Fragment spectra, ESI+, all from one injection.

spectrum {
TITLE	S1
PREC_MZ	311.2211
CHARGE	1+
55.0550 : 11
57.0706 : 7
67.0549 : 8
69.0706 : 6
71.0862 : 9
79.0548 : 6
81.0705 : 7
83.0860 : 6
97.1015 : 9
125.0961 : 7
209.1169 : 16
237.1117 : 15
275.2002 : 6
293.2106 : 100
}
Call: The ion is C18H31O4+. Estimated probability 1.00. CE 27.5.
Annotated peaks: 293.2106 C18H29O3+ loss of H2O; 275.2002 C18H27O2+ loss of 2 H2O; 209.1169 C12H17O3+; 125.0961 C8H13O+; 97.1015 C7H13+; 83.0860 C6H11+; 81.0705 C6H9+; 79.0548 C6H7+; 71.0862 C5H11+; 69.0706 C5H9+; 67.0549 C5H7+; 57.0706 C4H9+; 55.0550 C4H7+

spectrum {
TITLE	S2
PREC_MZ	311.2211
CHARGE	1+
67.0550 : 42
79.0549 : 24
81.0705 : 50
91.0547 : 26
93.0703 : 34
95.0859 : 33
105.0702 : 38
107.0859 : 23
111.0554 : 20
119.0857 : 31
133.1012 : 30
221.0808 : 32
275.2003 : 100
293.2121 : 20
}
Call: The ion is C18H31O4+. Likely class: Fatty Acyls. Estimated probability 1.00. CE 27.5.
Annotated peaks: 293.2121 C18H29O3+ loss of H2O; 275.2003 C18H27O2+ loss of 2 H2O; 133.1012 C10H13+; 119.0857 C9H11+; 107.0859 C8H11+; 105.0702 C8H9+; 95.0859 C7H11+; 93.0703 C7H9+; 91.0547 C7H7+; 81.0705 C6H9+; 79.0549 C6H7+; 67.0550 C5H7+

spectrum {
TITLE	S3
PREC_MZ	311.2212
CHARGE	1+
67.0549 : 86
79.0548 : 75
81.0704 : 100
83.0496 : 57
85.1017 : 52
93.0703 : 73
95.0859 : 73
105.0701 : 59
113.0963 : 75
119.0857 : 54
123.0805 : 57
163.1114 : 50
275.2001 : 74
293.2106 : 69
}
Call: Formula only (level 4): ion C18H31O4+; adduct uncertain. CE 27.5.
Annotated peaks: 293.2106 C18H29O3+ loss of H2O; 275.2001 C18H27O2+ loss of 2 H2O; 163.1114 C11H15O+; 123.0805 C8H11O+; 119.0857 C9H11+; 113.0963 C7H13O+; 105.0701 C8H9+; 95.0859 C7H11+; 93.0703 C7H9+; 85.1017 C6H13+; 83.0496 C5H7O+; 81.0704 C6H9+; 79.0548 C6H7+; 67.0549 C5H7+

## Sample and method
Source given for the study: Coriandrum sativum
Acquired on: Q Exactive
Project: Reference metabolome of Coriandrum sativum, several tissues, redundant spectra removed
